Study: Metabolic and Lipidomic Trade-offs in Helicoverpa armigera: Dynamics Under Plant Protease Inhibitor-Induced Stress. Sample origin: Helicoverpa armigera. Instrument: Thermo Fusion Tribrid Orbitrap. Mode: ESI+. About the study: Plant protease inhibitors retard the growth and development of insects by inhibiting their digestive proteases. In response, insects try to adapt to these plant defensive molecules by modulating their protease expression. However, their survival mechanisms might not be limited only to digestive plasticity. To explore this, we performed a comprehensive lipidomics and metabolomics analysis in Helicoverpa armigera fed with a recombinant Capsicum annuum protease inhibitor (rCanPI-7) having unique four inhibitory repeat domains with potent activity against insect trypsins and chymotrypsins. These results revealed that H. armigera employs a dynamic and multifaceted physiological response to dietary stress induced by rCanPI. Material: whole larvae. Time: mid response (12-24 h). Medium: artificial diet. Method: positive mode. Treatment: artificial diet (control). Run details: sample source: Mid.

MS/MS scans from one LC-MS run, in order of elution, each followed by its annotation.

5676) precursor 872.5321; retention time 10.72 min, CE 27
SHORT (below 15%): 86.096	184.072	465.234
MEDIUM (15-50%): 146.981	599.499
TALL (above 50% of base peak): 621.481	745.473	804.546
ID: Unknown.

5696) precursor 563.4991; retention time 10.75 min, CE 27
SHORT (below 15%): 111.080 [C7H11O+]	125.132 [C9H17+]	137.096 [C9H13O+]	139.111 [C9H15O+]	193.158 [C13H21O+]	207.174 [C14H23O+]	279.230 [C18H31O2+]
MEDIUM (15-50%): 107.085 [C8H11+]	119.085 [C9H11+]	121.100 [C9H13+]	123.116 [C9H15+]	133.100 [C10H13+]	135.116 [C10H15+]	137.132 [C10H17+]	147.116 [C11H15+]	149.132 [C11H17+]	151.111 [C10H15O+]	161.131 [C12H17+]	163.147 [C12H19+]	165.126 [C11H17O+]	175.147 [C13H19+]	179.143 [C12H19O+]	189.163 [C14H21+]	256.262	257.265	263.235 [C18H31O+]	265.252 [C18H33O+]	284.292	285.296
TALL (above 50% of base peak): 81.069 [C6H9+]	83.085 [C6H11+]	95.085 [C7H11+]	97.101 [C7H13+]	109.101 [C8H13+]	111.116 [C8H15+]	245.225 [C18H29+]
ID: Composition C36H67O4+; not identified further. Class: Fatty Acyls.

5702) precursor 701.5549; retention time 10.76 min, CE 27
SHORT (below 15%): 86.096
TALL (above 50% of base peak): 184.072 [C5H15NO4P+]
ID: Likely formula C39H77N2O6P ([M+H]+, ion C39H78N2O6P+). Class: Sphingolipids.

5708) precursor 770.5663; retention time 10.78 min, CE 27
SHORT (below 15%): 86.096
TALL (above 50% of base peak): 184.072 [C5H15NO4P+]
ID: Composition C43H81NO8P+; not identified further.

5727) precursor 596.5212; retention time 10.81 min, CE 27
SHORT (below 15%): 81.069 [C6H9+]	83.085	97.101	99.080 [C6H11O+]	109.101 [C8H13+]	113.095	121.100 [C9H13+]	123.116 [C9H15+]	133.100	135.116 [C10H15+]	137.132 [C10H17+]	147.116 [C11H15+]	149.132 [C11H17+]	151.147 [C11H19+]	155.106	159.116 [C12H15+]	161.132 [C12H17+]	163.111	163.148	165.127	167.142	173.131 [C13H17+]	177.126	179.142	187.147	191.142	195.137 [C12H19O2+]	209.152 [C13H21O2+]	223.168	243.209 [C18H27+]	277.214 [C18H29O2+]	297.241 [C18H33O3+]	561.483
MEDIUM (15-50%): 95.085 [C7H11+]	261.219 [C18H29O+]
TALL (above 50% of base peak): 279.230 [C18H31O2+]
ID: Likely formula C36H66O5 ([M+NH4]+, ion C36H70NO5+). Class: Fatty Acyls.
Candidates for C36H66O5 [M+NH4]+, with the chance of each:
CCCCCCC(O)CC=CCCCCCCCC(=O)OC(CC=CCCCCCCCC(=O)O)CCCCCC (0.08)
CCCCCCC(O)CC=CCCCCCCCC(=O)OC(=O)CCCCCCCC=CCC(O)CCCCCC (0.03)
something else (0.89)

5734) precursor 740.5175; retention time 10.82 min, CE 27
SHORT (below 15%): 81.069 [C6H9+]	95.085 [C7H11+]	109.101	121.100	123.116	135.116	263.235 [C18H31O+]	306.277	337.271
TALL (above 50% of base peak): 599.499 [C39H67O4+]
ID: Lipid: PE 36:4 (C41H74NO8P, [M+H]+).

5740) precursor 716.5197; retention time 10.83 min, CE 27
SHORT (below 15%): 81.070	95.085 [C7H11+]	109.101	123.116	239.235	263.235
TALL (above 50% of base peak): 575.500 [C37H67O4+]
ID: Fragments are those of a phosphatidylethanolamine. Mass fits PE 34:2, C39H74NO8P, as [M+H]+.

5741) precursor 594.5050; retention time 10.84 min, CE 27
SHORT (below 15%): 83.085 [C6H11+]	93.069 [C7H9+]	99.080 [C6H11O+]	105.069 [C8H9+]	107.085 [C8H11+]	111.080 [C7H11O+]	119.085 [C9H11+]	123.116 [C9H15+]	147.116 [C11H15+]	151.111 [C10H15O+]	155.106 [C9H15O2+]	159.116 [C12H15+]	163.111 [C11H15O+]	171.100 [C9H15O3+]	179.142 [C12H19O+]	241.193 [C18H25+]	259.204 [C18H27O+]	279.230 [C18H31O2+]	459.381
MEDIUM (15-50%): 81.069 [C6H9+]	95.085 [C7H11+]	97.101 [C7H13+]	109.101 [C8H13+]	121.100 [C9H13+]	125.095 [C8H13O+]	133.100 [C10H13+]	135.116 [C10H15+]	139.111 [C9H15O+]	149.132 [C11H17+]	161.132 [C12H17+]	177.126 [C12H17O+]	189.111 [C9H17O4+]	195.137 [C12H19O2+]	265.251 [C18H33O+]	295.225 [C18H31O3+]
TALL (above 50% of base peak): 277.214 [C18H29O2+]
ID: Likely formula C36H64O5 ([M+NH4]+, ion C36H68NO5+).
